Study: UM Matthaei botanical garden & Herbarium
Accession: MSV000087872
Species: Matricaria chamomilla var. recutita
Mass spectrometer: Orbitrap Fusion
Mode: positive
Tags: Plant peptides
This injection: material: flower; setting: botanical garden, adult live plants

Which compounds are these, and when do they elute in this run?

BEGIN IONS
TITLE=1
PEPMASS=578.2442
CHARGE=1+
69.0341 132 C4H5O+
85.0289 684 C4H5O2+
87.0081 135 C3H3O3+
97.0287 243 C5H5O2+
105.0185 914 C3H5O4+
109.0286 339 C6H5O2+
127.0390 999 C6H7O3+
145.0494 561 C6H9O4+
151.1116 165 C10H15O+
159.0285 179 C6H7O5+
193.1220 137 C12H17O2+
213.0392 105 C9H9O6+
231.0498 389 C9H11O7+
249.0602 112 C9H13O8+
END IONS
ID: C25H40NO14+; most likely C25H36O14 as [M+NH4]+. No structure assigned. Likely class: Organooxygen compounds. (p = 0.99). Eluted at 5.39 min.

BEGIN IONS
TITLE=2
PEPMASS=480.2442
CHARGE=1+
85.0289 402 C4H5O2+
95.0860 107 C7H11+
97.0288 124 C5H5O2+
105.0185 286 C3H5O4+
109.0286 168 C6H5O2+
127.0390 490 C6H7O3+
145.0495 223 C6H9O4+
159.0288 115 C6H7O5+
161.1323 512 C12H17+
179.1429 999 C12H19O+
197.1535 453 C12H21O2+
215.1638 109 C12H23O3+
231.0496 155 C9H11O7+
305.1741 87 C18H25O4+
END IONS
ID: C21H38NO11+; most likely C21H34O11 as [M+NH4]+. No structure assigned. (p = 0.99). Eluted at 5.68 min.

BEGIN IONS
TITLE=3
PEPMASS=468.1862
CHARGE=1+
67.0185 999 C4H3O+
85.0289 480 C4H5O2+
97.0287 264 C5H5O2+
105.0185 891 C3H5O4+
115.0543 263 C9H7+
127.0390 668 C6H7O3+
128.0621 501 C10H8+•
129.0699 444 C10H9+
141.0697 981 C11H9+
142.0776 443 C11H10+•
145.0495 469 C6H9O4+
152.0619 344 C12H8+•
157.0647 490 C11H9O+
185.0959 387 C13H13O+
END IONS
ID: C22H30NO10+; most likely C22H26O10 as [M+NH4]+. No structure assigned. (p = 1.00). Eluted at 5.61 min.

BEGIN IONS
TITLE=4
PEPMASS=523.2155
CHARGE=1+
177.0545 33 C10H9O3+
257.1516 33 C15H22NaO2+
275.1621 42 C15H24NaO3+
353.1581 13
360.8293 17
361.0919 34
409.1842 42
437.2146 41 C21H34NaO8+ (loss of C3H2O3)
453.1720 46 C20H30NaO10+ (loss of C4H6O)
461.2147 14
473.1979 13
479.2253 394 C23H36NaO9+ (loss of CO2)
505.2061 16 C24H34NaO10+ (loss of H2O)
523.2143 999 C24H36NaO11+ precursor
END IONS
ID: C24H36NaO11+; most likely C24H36O11 as [M+Na]+. No structure assigned. (p = 0.92). Eluted at 5.44 min.

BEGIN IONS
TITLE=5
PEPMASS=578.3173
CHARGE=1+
85.0289 532 C4H5O2+
97.0288 149 C5H5O2+
125.0961 559 C8H13O+
127.0390 258 C6H7O3+
127.1117 257 C8H15O+
143.1065 220 C8H15O2+
145.0495 752 C6H9O4+
145.1011 125 C11H13+
163.0597 272 C6H11O5+
179.1428 132 C12H19O+
191.1791 120 C14H23+
201.1637 275 C15H21+
219.1741 999 C15H23O+
237.1846 230 C15H25O2+
END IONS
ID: C27H48NO12+; most likely C27H44O12 as [M+NH4]+. No structure assigned. (p = 1.00). Eluted at 6.04 min.

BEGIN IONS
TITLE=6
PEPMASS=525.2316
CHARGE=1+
259.1666 18 C15H24NaO2+
277.1770 18 C15H26NaO3+
289.0525 12
421.2189 12
439.2295 48 C21H36NaO8+ (loss of C3H2O3)
463.2294 58 C23H36NaO8+ (loss of CH2O3)
481.2403 353 C23H38NaO9+ (loss of CO2)
507.2196 124 C24H36NaO10+ (loss of H2O)
525.2299 999 C24H38NaO11+ precursor
END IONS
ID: C24H38NaO11+; most likely C24H38O11 as [M+Na]+. No structure assigned. (p = 0.95). Eluted at 5.77 min.

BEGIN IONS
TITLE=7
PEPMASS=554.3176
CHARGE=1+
83.0860 106 C6H11+
85.0290 140 C4H5O2+
97.1018 191 C7H13+
105.0187 133 C3H5O4+
111.1171 119 C8H15+
127.0390 379 C6H7O3+
145.0491 110 C6H9O4+
152.0618 389 C12H8+•
165.0699 281 C13H9+
167.0856 588 C13H11+
217.1947 291 C16H25+
235.2053 683 C16H27O+
253.2164 999 C16H29O2+
271.2262 615 C16H31O3+
END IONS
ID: C25H48NO12+; most likely C25H44O12 as [M+NH4]+. No structure assigned. (p = 0.95). Eluted at 5.83 min.

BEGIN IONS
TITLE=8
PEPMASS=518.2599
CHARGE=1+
85.0290 100 C4H5O2+
105.0185 142 C3H5O4+
105.0702 275 C8H9+
119.0854 98 C9H11+
123.0804 75 C8H11O+
127.0389 202 C6H7O3+
133.0647 62 C9H9O+
133.1012 100 C10H13+
145.0494 83 C6H9O4+
149.0960 243 C10H13O+
189.1638 134 C14H21+
217.1585 406 C15H21O+
231.0495 73 C9H11O7+
235.1692 999 C15H23O2+
END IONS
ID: C24H40NO11+; most likely C24H36O11 as [M+NH4]+. No structure assigned. (p = 0.98). Eluted at 5.48 min.

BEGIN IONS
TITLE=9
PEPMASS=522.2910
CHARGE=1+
121.1013 330 C9H13+
139.1119 169 C9H15O+
149.0962 239 C10H13O+
151.1118 192 C10H15O+
155.1069 144 C9H15O2+
167.0339 522 C8H7O4+
167.1065 999 C10H15O2+
185.0447 212 C8H9O5+
185.1169 215 C10H17O3+
239.1278 445 C13H19O4+
249.1844 395 C16H25O2+
257.1376 208 C13H21O5+
267.1950 186 C16H27O3+
369.1543 458
END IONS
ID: C24H44NO11+; most likely C24H40O11 as [M+NH4]+. No structure assigned. (p = 0.96). Eluted at 5.28 min.

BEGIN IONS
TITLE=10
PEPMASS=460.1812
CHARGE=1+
85.0288 370 C4H5O2+
87.0081 62 C3H3O3+
97.0287 139 C5H5O2+
99.0443 59 C5H7O2+
105.0185 233 C3H5O4+
108.0445 79
109.0286 164 C6H5O2+
127.0389 477 C6H7O3+
145.0494 275 C6H9O4+
159.0286 147 C6H7O5+
163.0752 150 C10H11O2+
195.1013 999 C11H15O3+
231.0495 119 C9H11O7+
248.0759 56 C9H14NO7+
END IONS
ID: C20H30NO11+; most likely C20H26O11 as [M+NH4]+. No structure assigned. (p = 0.99). Eluted at 5.38 min.
Chance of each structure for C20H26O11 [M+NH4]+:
C=CCc1cc(OC)c(OC2OC(COC(=O)CC(=O)O)C(O)C(O)C2O)c(OC)c1 (in silico) 0.11
not listed 0.89

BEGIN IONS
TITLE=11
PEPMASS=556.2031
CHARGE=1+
85.0288 182 C4H5O2+
103.0544 352 C8H7+
105.0185 131 C3H5O4+
109.0287 96 C6H5O2+
117.0699 91 C9H9+
119.0493 277 C8H7O+
127.0388 181 C6H7O3+
131.0856 158 C10H11+
141.0699 170 C11H9+
145.0495 86 C6H9O4+
154.0775 92
159.0799 145 C11H11O+
187.1116 999 C13H15O+
211.1112 111 C15H15O+
END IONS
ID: C25H34NO13+; most likely C25H30O13 as [M+NH4]+. No structure assigned. (p = 0.98). Eluted at 5.95 min.

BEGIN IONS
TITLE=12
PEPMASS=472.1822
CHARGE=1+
69.0341 45 C4H5O+
81.0341 57 C5H5O+
85.0287 29
97.0287 167 C5H5O2+
99.0443 29
108.0445 23
109.0286 150 C6H5O2+
127.0390 999 C6H7O3+
187.0600 185 C8H11O5+
213.0387 51 C9H9O6+
231.0495 42 C9H11O7+
273.0606 24
291.0690 21
472.1838 24 C21H30NO11+ precursor
END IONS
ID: Best ion formula, uncertain: C21H30NO11+. (p = 0.80). Eluted at 5.99 min.

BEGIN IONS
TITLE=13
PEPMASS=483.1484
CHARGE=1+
69.0341 209 C4H5O+
81.0339 190 C5H5O+
85.0289 534 C4H5O2+
97.0287 249 C5H5O2+
105.0186 273 C3H5O4+
109.0287 370 C6H5O2+
123.0442 226 C7H7O2+
127.0390 732 C6H7O3+
137.0597 210 C8H9O2+
139.0390 185 C7H7O3+
159.0288 218 C6H7O5+
189.0908 518 C12H13O2+
217.0858 999 C13H13O3+
235.0962 762 C13H15O4+
END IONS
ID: The ion is C22H27O12+. (p = 1.00). Eluted at 5.55 min.

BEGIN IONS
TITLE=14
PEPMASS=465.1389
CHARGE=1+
69.0341 92 C4H5O+
85.0288 160 C4H5O2+
109.0286 152 C6H5O2+
119.0493 88 C8H7O+
127.0392 211 C6H7O3+
175.0751 96 C11H11O2+
189.0545 340 C11H9O3+
189.0904 176 C12H13O2+
199.0747 141 C13H11O2+
201.0908 85 C13H13O2+
217.0857 999 C13H13O3+
235.0964 93 C13H15O4+
259.0964 146 C15H15O4+
465.1417 204 C22H25O11+ precursor
END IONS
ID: The ion is C22H25O11+. (p = 0.99). Eluted at 5.59 min.

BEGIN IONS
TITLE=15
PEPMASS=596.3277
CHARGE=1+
85.0289 244 C4H5O2+
99.0807 234 C6H11O+
105.0184 619 C3H5O4+
127.0390 607 C6H7O3+
145.0490 264 C6H9O4+
149.1325 221 C11H17+
151.1113 246 C10H15O+
161.1322 183 C12H17+
195.1377 999 C12H19O2+
213.1485 678 C12H21O3+
231.0494 317 C9H11O7+
249.0608 206 C9H13O8+
277.2158 955 C18H29O2+
295.2269 576 C18H31O3+
END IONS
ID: C27H50NO13+; most likely C27H46O13 as [M+NH4]+. No structure assigned. (p = 0.94). Eluted at 5.68 min.

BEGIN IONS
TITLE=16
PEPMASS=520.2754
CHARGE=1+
85.0289 76 C4H5O2+
107.0857 93 C8H11+
109.1014 89 C8H13+
125.0962 537 C8H13O+
127.0390 133 C6H7O3+
127.1118 199 C8H15O+
143.1066 999 C8H15O2+
145.0494 82 C6H9O4+
145.1011 86 C11H13+
201.1636 76 C15H21+
219.1741 116 C15H23O+
271.0596 105 C15H11O5+
272.0634 140
391.1593 151 C17H27O10+
END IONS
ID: C24H42NO11+; most likely C24H38O11 as [M+NH4]+. No structure assigned. (p = 0.99). Eluted at 5.39 min.

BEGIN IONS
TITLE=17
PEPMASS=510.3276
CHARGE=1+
81.0704 92 C6H9+
85.0290 108 C4H5O2+
99.0807 89 C6H11O+
127.0389 74 C6H7O3+
135.1163 80 C10H15+
145.0497 128 C6H9O4+
149.1325 228 C11H17+
151.1117 64 C10H15O+
159.1166 85 C12H15+
177.1271 105 C12H17O+
195.1378 999 C12H19O2+
213.1482 691 C12H21O3+
277.2159 412 C18H29O2+
295.2267 282
END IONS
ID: C24H48NO10+; most likely C24H44O10 as [M+NH4]+. No structure assigned. Likely class: Fatty Acyls. (p = 0.97). Eluted at 5.48 min.
